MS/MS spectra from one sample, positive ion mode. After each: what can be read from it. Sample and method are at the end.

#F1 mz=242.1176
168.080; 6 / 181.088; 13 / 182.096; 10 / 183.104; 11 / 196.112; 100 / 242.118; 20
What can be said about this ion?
Likely formula C15H15NO2 ([M+H]+, ion C15H16NO2+). It comes off at 6.3 min.
Fragment ions: 168.080 = C12H10N+ (loss of C3H6O2); 181.088 = C13H11N+•; 182.096 = C13H12N+ (loss of C2H4O2); 183.104 = C13H13N+•; 196.112 = C14H14N+ (loss of CH2O2); 242.118 = precursor

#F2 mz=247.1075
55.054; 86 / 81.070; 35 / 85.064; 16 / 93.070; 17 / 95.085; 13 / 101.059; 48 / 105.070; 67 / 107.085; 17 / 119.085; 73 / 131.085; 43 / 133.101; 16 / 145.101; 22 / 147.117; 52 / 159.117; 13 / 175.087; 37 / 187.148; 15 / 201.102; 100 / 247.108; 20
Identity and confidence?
Likely formula C13H14N2O3 ([M+H]+, ion C13H15N2O3+). It comes off at 6.1 min.
Fragment ions: 55.054 = C4H7+; 81.070 = C6H9+; 85.064 = C5H9O+; 93.070 = C7H9+; 95.085 = C7H11+; 101.059 = C5H9O2+; 105.070 = C8H9+; 107.085 = C8H11+; 119.085 = C9H11+; 131.085 = C10H11+; 133.101 = C10H13+; 145.101 = C11H13+; 147.117 = C11H15+ (loss of C2N2O3); 159.117 = C12H15+ (loss of CN2O3); 175.087 = C10H11N2O+ (loss of C3H4O2); 201.102 = C12H13N2O+ (loss of CH2O2); 247.108 = precursor

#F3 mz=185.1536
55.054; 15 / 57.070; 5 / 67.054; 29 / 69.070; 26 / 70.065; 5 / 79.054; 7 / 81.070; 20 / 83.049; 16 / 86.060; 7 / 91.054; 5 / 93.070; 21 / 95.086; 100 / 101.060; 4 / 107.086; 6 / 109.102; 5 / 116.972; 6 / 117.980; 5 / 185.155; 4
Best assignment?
Likely formula C11H20O2 ([M+H]+, ion C11H21O2+). It comes off at 6.4 min.
Fragment ions: 55.054 = C4H7+; 57.070 = C4H9+; 67.054 = C5H7+; 69.070 = C5H9+; 79.054 = C6H7+; 81.070 = C6H9+; 83.049 = C5H7O+; 91.054 = C7H7+ (loss of C4H14O2); 93.070 = C7H9+ (loss of C4H12O2); 95.086 = C7H11+ (loss of C4H10O2); 101.060 = C5H9O2+ (loss of C6H12); 107.086 = C8H11+ (loss of C3H10O2); 109.102 = C8H13+ (loss of C3H8O2); 185.155 = precursor

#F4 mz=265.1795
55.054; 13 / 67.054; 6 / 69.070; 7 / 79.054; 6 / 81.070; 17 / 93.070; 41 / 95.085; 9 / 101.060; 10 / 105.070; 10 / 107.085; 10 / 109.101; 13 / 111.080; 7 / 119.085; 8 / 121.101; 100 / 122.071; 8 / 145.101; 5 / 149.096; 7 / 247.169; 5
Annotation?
Level 4: C16H24O3 | [M+H]+. It comes off at 6.1 min.
Fragment ions: 55.054 = C4H7+; 67.054 = C5H7+; 69.070 = C5H9+; 79.054 = C6H7+; 81.070 = C6H9+; 93.070 = C7H9+; 95.085 = C7H11+; 101.060 = C5H9O2+; 105.070 = C8H9+; 107.085 = C8H11+; 109.101 = C8H13+; 111.080 = C7H11O+; 119.085 = C9H11+; 121.101 = C9H13+; 145.101 = C11H13+; 149.096 = C10H13O+; 247.169 = C16H23O2+ (loss of H2O)

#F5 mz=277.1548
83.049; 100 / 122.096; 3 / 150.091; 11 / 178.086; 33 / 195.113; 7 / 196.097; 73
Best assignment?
Tentative composition C15H21N2O3+. It comes off at 6.4 min.
Fragment ions: 83.049 = C5H7O+; 150.091 = C9H12NO+; 178.086 = C10H12NO2+ (loss of C5H9NO); 195.113 = C10H15N2O2+ (loss of C5H6O); 196.097 = C10H14NO3+ (loss of C5H7N)

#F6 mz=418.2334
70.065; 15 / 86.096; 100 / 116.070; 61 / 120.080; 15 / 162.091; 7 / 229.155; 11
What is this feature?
Likely formula C22H31N3O5 ([M+H]+, ion C22H32N3O5+). It comes off at 6.1 min.
Structure candidates for C22H31N3O5 [M+H]+, most likely first: 10% CC(=O)NC(Cc1ccccc1)C(=O)NC(CC(C)C)C(=O)N1CCCC1C(=O)O (in silico); 90% other
Fragment ions: 70.065 = C4H8N+; 86.096 = C5H12N+; 116.070 = C5H10NO2+; 120.080 = C8H10N+; 162.091 = C10H12NO+; 229.155 = C11H21N2O3+

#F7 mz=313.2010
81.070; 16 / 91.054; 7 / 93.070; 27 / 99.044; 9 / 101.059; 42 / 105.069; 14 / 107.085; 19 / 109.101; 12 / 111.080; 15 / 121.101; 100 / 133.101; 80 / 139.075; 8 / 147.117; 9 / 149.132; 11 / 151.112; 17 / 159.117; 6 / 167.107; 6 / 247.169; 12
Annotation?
The ion is C17H29O5+. It comes off at 6.1 min.
Fragment ions: 81.070 = C6H9+; 91.054 = C7H7+; 93.070 = C7H9+; 99.044 = C5H7O2+; 101.059 = C5H9O2+; 105.069 = C8H9+; 107.085 = C8H11+; 109.101 = C8H13+; 111.080 = C7H11O+; 121.101 = C9H13+; 133.101 = C10H13+; 139.075 = C8H11O2+; 147.117 = C11H15+; 149.132 = C11H17+; 151.112 = C10H15O+; 159.117 = C12H15+; 167.107 = C10H15O2+; 247.169 = C16H23O2+ (loss of CH6O3)

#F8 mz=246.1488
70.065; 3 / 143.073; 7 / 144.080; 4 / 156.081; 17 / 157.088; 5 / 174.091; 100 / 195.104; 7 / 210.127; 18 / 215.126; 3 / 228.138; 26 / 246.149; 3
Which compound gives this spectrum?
The ion is C15H20NO2+. Class: Indoles and derivatives. It comes off at 6.4 min.
Fragment ions: 144.080 = C10H10N+; 156.081 = C11H10N+ (loss of C4H10O2); 174.091 = C11H12NO+ (loss of C4H8O); 210.127 = C15H16N+ (loss of 2 H2O); 228.138 = C15H18NO+ (loss of H2O); 246.149 = precursor

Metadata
Organism or sample type: Amycolatopsis japonicum
Mass spectrometer: Orbitrap ID-X
Preparation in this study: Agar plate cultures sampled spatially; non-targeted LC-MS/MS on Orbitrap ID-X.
Setting: agar plate
Project: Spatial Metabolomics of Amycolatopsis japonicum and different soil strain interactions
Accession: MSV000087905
